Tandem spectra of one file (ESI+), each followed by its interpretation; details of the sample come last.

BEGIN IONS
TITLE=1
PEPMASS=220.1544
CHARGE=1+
220.154 100 C10H22NO4+ precursor
60.081 26 C3H10N+
83.050 16 C5H7O+
55.055 14 C4H7+
85.029 13 C4H5O2+
101.060 7 C5H9O2+
64.017 7
99.044 6 C5H7O2+
115.076 5 C6H11O2+
188.129 5 C9H18NO3+ (CH4O lost)
162.091 4
84.961 4
71.050 4 C4H7O+
197.993 3
59.050 3 C3H7O+
END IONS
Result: The ion is C10H22NO4+. Observed at 0.7 min.
Chance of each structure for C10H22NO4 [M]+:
  COC1OC(C)C(O)C([N+](C)(C)C)C1O (28%)
  COC1OC(C)C(O)C(O)C1[N+](C)(C)C (in silico) (4%)
  something else (68%)

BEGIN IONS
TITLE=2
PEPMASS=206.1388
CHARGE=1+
174.113 100 C8H16NO3+ (CH4O lost)
206.138 69 C9H20NO4+ precursor
88.076 50 C4H10NO+
98.061 39 C5H8NO+
116.071 31 C5H10NO2+ (C4H10O2 lost)
74.061 29 C3H8NO+
142.087 25 C7H12NO2+ (C2H8O2 lost)
116.053 25
84.081 20 C5H10N+
132.102 16 C6H14NO2+ (C3H6O2 lost)
156.102 16 C8H14NO2+ (CH6O2 lost)
112.076 16 C6H10NO+ (C3H10O3 lost)
87.045 14 C4H7O2+
118.087 14 C5H12NO2+ (C4H8O2 lost)
88.022 11
101.060 11 C5H9O2+
100.076 11 C5H10NO+
85.029 9 C4H5O2+
END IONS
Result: The ion is C9H20NO4+. Observed at 0.8 min.

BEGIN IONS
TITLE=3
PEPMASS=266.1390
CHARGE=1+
266.139 100 C14H20NO4+ precursor
206.118 7 C12H16NO2+ (C2H4O2 lost)
248.090 7
248.130 3 C14H18NO3+ (H2O lost)
194.118 3 C11H16NO2+ (C3H4O2 lost)
220.097 3 C12H14NO3+ (C2H6O lost)
128.951 2
174.091 2 C11H12NO+ (C3H8O3 lost)
148.076 1 C9H10NO+
219.188 1
END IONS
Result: The ion is C14H20NO4+. Observed at 0.8 min.

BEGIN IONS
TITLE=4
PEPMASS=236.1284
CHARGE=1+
236.128 100 C13H18NO3+ precursor
218.117 6 C13H16NO2+ (H2O lost)
126.055 4 C6H8NO2+
176.107 3 C11H14NO+ (C2H4O2 lost)
218.081 3
192.102 2 C11H14NO2+ (C2H4O lost)
190.085 2
84.045 2 C4H6NO+
138.054 2
224.249 2
176.071 2 C10H10NO2+ (C3H8O lost)
212.939 2
162.091 2 C10H12NO+ (C3H6O2 lost)
120.080 1 C8H10N+
190.122 1
174.130 1
85.868 1
86.061 1 C4H8NO+
END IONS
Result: The ion is C13H18NO3+. Observed at 0.9 min.

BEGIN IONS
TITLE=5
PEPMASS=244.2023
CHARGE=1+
114.092 100 C6H12NO+
244.202 55 C12H26N3O2+ precursor
227.175 52 C12H23N2O2+ (NH3 lost)
131.118 41 C6H15N2O+
100.112 24 C6H14N+
197.992 11
96.081 10 C6H10N+
179.981 7
164.920 7
209.165 6 C12H21N2O+ (H2O + NH3 lost)
100.025 5
69.070 5 C5H9+
118.063 4
228.998 3
215.950 3
END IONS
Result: The ion is C12H26N3O2+. Observed at 0.9 min.

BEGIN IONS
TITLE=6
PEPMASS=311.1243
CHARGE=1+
311.125 100 C14H19N2O6+ precursor
293.114 54 C14H17N2O5+ (H2O lost)
247.107 24
265.118 19 C13H17N2O4+ (CH2O2 lost)
293.148 17
275.103 16 C14H15N2O4+ (2 H2O lost)
74.097 14 C4H12N+
265.083 14 C12H13N2O5+ (C2H6O lost)
231.114 13 C13H15N2O2+ (CH4O4 lost)
110.061 9 C6H8NO+
264.114 8
END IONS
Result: C14H19N2O6+; most likely C14H18N2O6 as [M+H]+. No structure assigned. Class: Carboxylic acids and derivatives. Observed at 0.9 min.

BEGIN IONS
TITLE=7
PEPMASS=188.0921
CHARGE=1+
84.045 100 C4H6NO+
167.055 57
126.055 50 C6H8NO2+ (C2H6O2 lost)
128.071 28 C6H10NO2+ (C2H4O2 lost)
111.044 24 C6H7O2+ (C2H7NO2 lost)
83.050 24 C5H7O+
149.045 22
85.029 15 C4H5O2+
60.045 13 C2H6NO+
110.060 13 C6H8NO+ (C2H6O3 lost)
188.091 13 C8H14NO4+ precursor
86.061 10 C4H8NO+
170.081 9 C8H12NO3+ (H2O lost)
146.082 8 C6H12NO3+ (C2H2O lost)
129.055 8 C6H9O3+ (C2H5NO lost)
72.045 7 C3H6NO+
173.084 6
152.070 5 C8H10NO2+ (2 H2O lost)
END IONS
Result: The ion is C8H14NO4+. Class: Organooxygen compounds. Observed at 1.0 min.
Chance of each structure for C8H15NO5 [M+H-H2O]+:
  2-(Acetylamino)-2,6-Dideoxy-Alpha-Galactopyranose, CC(=O)NC1C(O)OC(C)C(O)C1O (30%)
  3-acetamido-3,6-dideoxy-glucose, CC(=O)NC1C(O)C(C)OC(O)C1O (17%)
  something else (53%)

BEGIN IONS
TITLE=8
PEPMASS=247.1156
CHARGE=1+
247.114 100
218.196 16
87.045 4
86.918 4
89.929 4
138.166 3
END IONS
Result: Unassigned. Observed at 1.1 min.

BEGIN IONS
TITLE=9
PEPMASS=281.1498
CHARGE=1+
281.149 100 C14H21N2O4+ precursor
245.129 42 C14H17N2O2+ (2 H2O lost)
263.139 32
164.920 6
263.105 4
266.998 3
221.129 2 C12H17N2O2+ (C2H4O2 lost)
91.058 2
207.114 2 C11H15N2O2+ (C3H6O2 lost)
226.004 2
221.091 2
235.107 2
190.983 2
END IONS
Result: The ion is C14H21N2O4+. Observed at 1.2 min.
Chance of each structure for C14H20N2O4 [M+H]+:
  NCCCC(NC(Cc1ccccc1)C(=O)O)C(=O)O (16%)
  2,5-bis(propylamino)terephthalic acid, CCCNc1cc(C(=O)O)c(NCCC)cc1C(=O)O (9%)
  something else (75%)

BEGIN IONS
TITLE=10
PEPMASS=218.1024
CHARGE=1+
84.045 100 C4H6NO+
126.055 97 C6H8NO2+ (C3H8O3 lost)
194.943 61
212.951 39
166.945 22
184.956 15
75.045 15 C3H7O2+
182.082 8 C9H12NO3+ (2 H2O lost)
168.101 8
140.071 7 C7H10NO2+ (C2H6O3 lost)
98.060 6 C5H8NO+
97.065 6 C6H9O+
86.060 6 C4H8NO+
112.076 5 C6H10NO+
110.060 5 C6H8NO+
91.985 5
140.107 4 C8H14NO+ (CH2O4 lost)
59.922 4
END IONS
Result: The ion is C9H16NO5+. Observed at 1.4 min.
Chance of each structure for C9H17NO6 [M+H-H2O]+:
  COCC1OC(O)C(NC(C)=O)C(O)C1O (16%)
  COC1C(CO)OC(O)C(NC(C)=O)C1O (5%)
  COC1C(O)C(CO)OC(O)C1NC(C)=O (3%)
  something else (76%)

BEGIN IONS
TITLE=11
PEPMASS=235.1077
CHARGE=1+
235.108 100 C12H15N2O3+ precursor
217.097 68 C12H13N2O2+ (H2O lost)
179.106 14 C11H15O2+ (CN2O lost)
113.964 14
57.070 14 C4H9+
224.250 9
189.104 8
189.052 7
133.064 6 C9H9O+
107.086 6 C8H11+
161.095 6
203.081 6
107.064 5
END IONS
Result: The ion is C12H15N2O3+. Observed at 1.5 min.

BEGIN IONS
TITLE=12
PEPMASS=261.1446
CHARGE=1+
169.097 100 C8H13N2O2+ (C3H8O3 lost)
211.108 80 C10H15N2O3+ (CH6O2 lost)
110.060 74 C6H8NO+
151.087 52 C8H11N2O+
127.087 40 C6H11N2O+
125.071 40 C6H9N2O+
218.269 35
152.071 34 C8H10NO2+
243.113 23
82.066 21 C5H8N+
167.081 20 C8H11N2O2+ (C3H10O3 lost)
229.118 17 C10H17N2O4+ (CH4O lost)
109.076 13 C6H9N2+
128.071 12 C6H10NO2+
229.096 12 C10H15NO5+•
194.940 10
145.102 9
215.070 8
END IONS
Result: C11H21N2O5+; most likely C11H20N2O5 as [M+H]+. No structure assigned. Class: Organooxygen compounds. Observed at 1.6 min.

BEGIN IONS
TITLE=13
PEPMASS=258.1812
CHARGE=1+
114.092 100 C6H12NO+
96.081 16 C6H10N+
128.071 15 C6H10NO2+
241.154 13 C12H21N2O3+ (NH3 lost)
224.128 11
206.117 9
218.099 8
100.076 8 C5H10NO+
131.118 7 C6H15N2O+
111.044 7 C6H7O2+
69.071 3
178.123 3
72.081 3
213.160 2
97.065 2
189.880 2
END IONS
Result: C12H24N3O3+; most likely C12H23N3O3 as [M+H]+. No structure assigned. Class: Fatty Acyls. Observed at 1.6 min.
Chance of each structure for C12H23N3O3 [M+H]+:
  NC(=O)CCCCCNC(=O)CCCCC(N)=O (in silico) (18%)
  something else (82%)

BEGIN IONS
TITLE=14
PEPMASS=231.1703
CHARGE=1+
114.092 100 C6H12NO+
131.118 23 C6H15N2O+
213.160 16 C11H21N2O2+ (H2O lost)
214.144 12 C11H20NO3+ (NH3 lost)
55.055 5 C4H7+
101.060 5 C5H9O2+
231.173 3 C11H23N2O3+ precursor
224.269 3
186.149 3
72.081 3
202.122 3
83.049 2
96.081 2
END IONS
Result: The ion is C11H23N2O3+. Observed at 1.7 min.
Chance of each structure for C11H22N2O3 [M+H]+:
  6-(5-hydroxypentanoylamino)hexanamide, NC(=O)CCCCCNC(=O)CCCCO (25%)
  something else (75%)

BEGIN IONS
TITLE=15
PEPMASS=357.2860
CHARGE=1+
114.092 100 C6H12NO+
357.286 100 C18H37N4O3+ precursor
227.175 72 C12H23N2O2+
244.202 40 C12H26N3O2+
74.097 27 C4H12N+
131.118 27 C6H15N2O+
340.259 23
96.081 18 C6H10N+
209.164 15
322.248 9
339.277 7 C18H35N4O2+ (H2O lost)
113.107 6 C6H13N2+
293.107 6
307.099 5
265.070 5
83.050 4 C5H7O+
145.066 4 C10H9O+
111.045 4 C6H7O2+
END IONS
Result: C18H37N4O3+; most likely C18H36N4O3 as [M+H]+. No structure assigned. Observed at 1.7 min.
Chance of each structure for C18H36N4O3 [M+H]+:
  NCCCCCC(=O)NCCCCCC(=O)NCCCCCC(N)=O (in silico) (21%)
  something else (79%)

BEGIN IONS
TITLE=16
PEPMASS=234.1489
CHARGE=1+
234.149 100 C14H20NO2+ precursor
129.070 14 C10H9+
58.066 13 C3H8N+
83.050 7 C5H7O+
157.064 6 C11H9O+ (C3H11NO lost)
128.071 6 C6H10NO2+
60.081 6 C3H10N+
111.044 5 C6H7O2+
73.029 4 C3H5O2+
188.107 4 C12H14NO+ (C2H6O lost)
170.081 4
175.075 3 C11H11O2+ (C3H9N lost)
224.249 3
53.993 3
64.046 2
145.085 2
155.059 2
75.942 2
END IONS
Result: The ion is C14H20NO2+. Observed at 1.7 min.

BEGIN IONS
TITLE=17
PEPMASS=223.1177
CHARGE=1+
99.044 100 C5H7O2+
73.029 6 C3H5O2+
55.019 5 C3H3O+
89.060 4 C4H9O2+
205.134 4
117.055 4
107.086 4
177.090 3
121.065 3
149.096 3
135.080 3
149.059 3
131.085 2
93.070 2
163.076 2
84.034 2
END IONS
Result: C9H19O6+; most likely C9H18O6 as [M+H]+. No structure assigned. Observed at 1.7 min.
Chance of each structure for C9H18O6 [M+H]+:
  O=C(CCOCCOCCO)OCCO (in silico) (7%)
  O=C(CCO)OCCOCCOCCO (in silico) (7%)
  2-[1,1-bis(2-hydroxyethoxy)prop-1-en-2-yloxy]ethanol, CC(OCCO)=C(OCCO)OCCO (5%)
  something else (81%)

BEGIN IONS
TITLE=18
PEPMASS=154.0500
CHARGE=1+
154.050 100 C7H8NO3+ precursor
136.039 24 C7H6NO2+ (H2O lost)
130.982 11
126.091 3
98.097 2
126.055 1 C6H8NO2+ (CO lost)
136.075 1
98.061 1 C5H8NO+ (C2O2 lost)
END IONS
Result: C7H8NO3+; most likely C7H7NO3 as [M+H]+. No structure assigned. Observed at 1.8 min.
Chance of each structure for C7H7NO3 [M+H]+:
  3-Hydroxyanthranilic acid, Nc1c(O)cccc1C(=O)O (14%)
  something else (86%)

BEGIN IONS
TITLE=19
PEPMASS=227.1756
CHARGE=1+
227.175 100 C12H23N2O2+ precursor
96.081 33 C6H10N+
114.092 26 C6H12NO+
209.165 20 C12H21N2O+ (H2O lost)
113.108 7 C6H13N2+
69.071 7 C5H9+
79.055 4 C6H7+
97.065 2 C6H9O+
115.076 2 C6H11O2+
218.193 1
73.065 1
210.150 1
END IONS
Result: The ion is C12H23N2O2+. Observed at 1.8 min.

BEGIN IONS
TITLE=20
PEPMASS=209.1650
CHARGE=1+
96.081 100 C6H10N+
209.165 40 C12H21N2O+ precursor
113.108 23 C6H13N2+ (C6H8O lost)
69.070 16 C5H9+
191.119 5
107.086 5 C8H11+
135.080 4 C9H11O+ (C3H10N2 lost)
79.055 4 C6H7+
163.075 4
89.060 4
121.065 4
121.101 3
181.062 3
149.060 3
163.110 3
95.087 3
203.939 3
56.891 3
END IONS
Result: The ion is C12H21N2O+. Observed at 1.9 min.
Chance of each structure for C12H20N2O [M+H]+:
  1-(3,4,5,6-tetrahydro-2H-azepin-7-yl)azepan-2-one, O=C1CCCCCN1C1=NCCCCC1 (12%)
  something else (88%)

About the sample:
Source given for the study: environmental samples
Mass spectrometer: Q Exactive HF
Preparation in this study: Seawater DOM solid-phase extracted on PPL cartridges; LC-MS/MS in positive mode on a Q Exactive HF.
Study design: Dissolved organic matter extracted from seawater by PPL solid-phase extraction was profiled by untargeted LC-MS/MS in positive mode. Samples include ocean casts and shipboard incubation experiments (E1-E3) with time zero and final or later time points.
Run details: extract: PPL solid-phase extraction; material: seawater dissolved organic matter; setting: incubation experiment E3; method: LC-MS/MS positive mode, Q Exactive HF
Data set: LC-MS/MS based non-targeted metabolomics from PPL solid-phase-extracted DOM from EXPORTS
